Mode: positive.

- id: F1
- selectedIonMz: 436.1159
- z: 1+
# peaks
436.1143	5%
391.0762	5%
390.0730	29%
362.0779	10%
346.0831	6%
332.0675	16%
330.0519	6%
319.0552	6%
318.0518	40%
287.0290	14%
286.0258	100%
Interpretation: Likely formula C21H22ClNO7 ([M+H]+, ion C21H23ClNO7+). Likely class: Benzene and substituted derivatives. Eluted at 506 s.
Assigned peaks: m/z 286.0258 C15H9ClNO3+; m/z 318.0518 C16H13ClNO4+; m/z 330.0519 C17H13ClNO4+; m/z 332.0675 C17H15ClNO4+; m/z 346.0831 C18H17ClNO4+; m/z 362.0779 C18H17ClNO5+; m/z 390.0730 C19H17ClNO6+; m/z 436.1143 C21H23ClNO7+ (precursor)
Chance of each structure for C21H22ClNO7 [M+H]+: 19% CCOC(=O)c1c(COCC(=O)OC)nc(C)c(C(=O)OC)c1-c1ccccc1Cl (in silico); 3% CCOC(=O)c1c(C)nc(COCC(=O)O)c(C(=O)OCC)c1-c1ccccc1Cl (in silico); 78% something else

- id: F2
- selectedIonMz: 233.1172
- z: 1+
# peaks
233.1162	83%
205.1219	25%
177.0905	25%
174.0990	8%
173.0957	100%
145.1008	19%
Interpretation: Composition C14H17O3+; not identified further. Eluted at 514 s.
Assigned peaks: m/z 145.1008 C11H13+; m/z 173.0957 C12H13O+; m/z 177.0905 C11H13O2+; m/z 205.1219 C13H17O2+; m/z 233.1162 C14H17O3+ (precursor)

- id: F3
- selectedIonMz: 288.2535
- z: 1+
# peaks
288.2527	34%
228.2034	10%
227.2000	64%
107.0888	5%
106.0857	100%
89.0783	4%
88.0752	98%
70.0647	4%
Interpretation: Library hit: Lauryl diethanolamide; C16H33NO3; [M+H]+; CCCCCCCCCCCC(=O)N(CCO)CCO. Chain isomers are possible. Belongs to Lipids and lipid-like molecules / Fatty Acyls. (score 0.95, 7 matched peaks). Eluted at 516 s.
Assigned peaks: m/z 70.0647 C4H8N+; m/z 88.0752 C4H10NO+; m/z 106.0857 C4H12NO2+; m/z 227.2000 C14H27O2+; m/z 288.2527 C16H34NO3+ (precursor)

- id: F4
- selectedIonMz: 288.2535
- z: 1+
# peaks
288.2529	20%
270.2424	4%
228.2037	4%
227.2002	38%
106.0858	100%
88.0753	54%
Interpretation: C16H33NO3, seen as [M+H]+. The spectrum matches Lauryl diethanolamide, CCCCCCCCCCCC(=O)N(CCO)CCO (MSI level 2). The spectrum does not place double bonds or branches. (Lipids and lipid-like molecules > Fatty Acyls). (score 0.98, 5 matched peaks). Eluted at 517 s.
Assigned peaks: m/z 88.0753 C4H10NO+; m/z 106.0858 C4H12NO2+; m/z 227.2002 C14H27O2+; m/z 270.2424 C16H32NO2+; m/z 288.2529 C16H34NO3+ (precursor)

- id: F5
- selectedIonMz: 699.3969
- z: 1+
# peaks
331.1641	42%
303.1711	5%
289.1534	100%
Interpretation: No annotation. Eluted at 524 s.

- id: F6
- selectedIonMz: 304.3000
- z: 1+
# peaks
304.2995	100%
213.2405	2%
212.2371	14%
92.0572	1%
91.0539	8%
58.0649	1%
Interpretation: Benzododecinium, CCCCCCCCCCCC[N+](C)(C)Cc1ccccc1 or a close isomer (C21H38N, [M]+). Likely class: Benzene and substituted derivatives. Eluted at 537 s.
Assigned peaks: m/z 58.0649 C3H8N+; m/z 91.0539 C7H7+; m/z 212.2371 C14H30N+; m/z 304.2995 C21H38N+ (precursor)
Chance of each structure for C21H38N [M]+: 97% Benzododecinium, CCCCCCCCCCCC[N+](C)(C)Cc1ccccc1; 3% something else

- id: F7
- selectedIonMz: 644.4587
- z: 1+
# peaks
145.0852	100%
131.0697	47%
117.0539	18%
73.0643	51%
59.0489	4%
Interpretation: Likely formula C31H62O12 ([M+NH4]+, ion C31H66NO12+). Eluted at 547 s.
Assigned peaks: m/z 59.0489 C3H7O+; m/z 73.0643 C4H9O+; m/z 117.0539 C5H9O3+; m/z 131.0697 C6H11O3+; m/z 145.0852 C7H13O3+
Chance of each structure for C31H62O12 [M+NH4]+: 48% CCCCCCCCOCCOCCOCCOCCOCCOCCOCCOCCOCCOCCC(=O)OCC; 52% something else

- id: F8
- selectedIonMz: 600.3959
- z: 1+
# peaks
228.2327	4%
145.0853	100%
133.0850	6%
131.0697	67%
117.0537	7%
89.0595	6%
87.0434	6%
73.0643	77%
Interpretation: Likely formula C28H54O12 ([M+NH4]+, ion C28H58NO12+). Eluted at 551 s.
Assigned peaks: m/z 73.0643 C4H9O+; m/z 87.0434 C4H7O2+; m/z 89.0595 C4H9O2+; m/z 117.0537 C5H9O3+; m/z 131.0697 C6H11O3+; m/z 133.0850 C6H13O3+; m/z 145.0853 C7H13O3+

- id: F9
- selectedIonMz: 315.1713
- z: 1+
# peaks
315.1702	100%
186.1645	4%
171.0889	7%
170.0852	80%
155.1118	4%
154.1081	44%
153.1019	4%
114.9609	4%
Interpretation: Unassigned. Eluted at 557 s.

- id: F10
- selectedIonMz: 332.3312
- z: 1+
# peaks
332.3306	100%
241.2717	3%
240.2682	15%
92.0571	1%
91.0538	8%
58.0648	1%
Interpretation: Benzyl-dimethyl-tetradecylammonium, CCCCCCCCCCCCCC[N+](C)(C)Cc1ccccc1 or a close isomer (C23H42N, [M]+). Likely class: Benzene and substituted derivatives. Eluted at 559 s.
Assigned peaks: m/z 58.0648 C3H8N+; m/z 91.0538 C7H7+; m/z 240.2682 C16H34N+; m/z 332.3306 C23H42N+ (precursor)
Chance of each structure for C23H42N [M]+: 96% Benzyl-dimethyl-tetradecylammonium, CCCCCCCCCCCCCC[N+](C)(C)Cc1ccccc1; 4% something else

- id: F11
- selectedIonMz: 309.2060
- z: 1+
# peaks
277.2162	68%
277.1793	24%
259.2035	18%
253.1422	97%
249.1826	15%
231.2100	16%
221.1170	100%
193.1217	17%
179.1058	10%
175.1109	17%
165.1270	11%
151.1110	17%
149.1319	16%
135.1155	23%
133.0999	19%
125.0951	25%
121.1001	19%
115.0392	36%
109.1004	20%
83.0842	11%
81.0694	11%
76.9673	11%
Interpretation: Best ion formula, uncertain: C18H29O4+. Eluted at 561 s.
Assigned peaks: m/z 81.0694 C6H9+; m/z 109.1004 C8H13+; m/z 115.0392 C5H7O3+; m/z 121.1001 C9H13+; m/z 125.0951 C8H13O+; m/z 133.0999 C10H13+; m/z 135.1155 C10H15+; m/z 149.1319 C11H17+; m/z 151.1110 C10H15O+; m/z 165.1270 C11H17O+; m/z 175.1109 C12H15O+; m/z 179.1058 C11H15O2+; m/z 193.1217 C12H17O2+; m/z 221.1170 C13H17O3+; m/z 231.2100 C17H27+; m/z 253.1422 C14H21O4+; m/z 277.1793 C17H25O3+

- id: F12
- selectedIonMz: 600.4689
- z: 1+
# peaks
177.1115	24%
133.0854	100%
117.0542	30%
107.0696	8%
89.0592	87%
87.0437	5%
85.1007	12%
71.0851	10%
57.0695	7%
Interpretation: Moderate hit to Polidocanol, CCCCCCCCCCCCOCCOCCOCCOCCOCCOCCOCCOCCOCCO; C30H62O10 as [M+NH4]+. The formula is firmer than the structure. Branching and double-bond position are not determined by this spectrum. (Organic oxygen compounds > Organooxygen compounds). Eluted at 587 s.
Assigned peaks: m/z 57.0695 C4H9+; m/z 71.0851 C5H11+; m/z 85.1007 C6H13+; m/z 87.0437 C4H7O2+; m/z 89.0592 C4H9O2+; m/z 107.0696 C4H11O3+; m/z 133.0854 C6H13O3+; m/z 177.1115 C8H17O4+

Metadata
Source given for the study: environmental samples
Instrument: LTQ Orbitrap Elite
Material: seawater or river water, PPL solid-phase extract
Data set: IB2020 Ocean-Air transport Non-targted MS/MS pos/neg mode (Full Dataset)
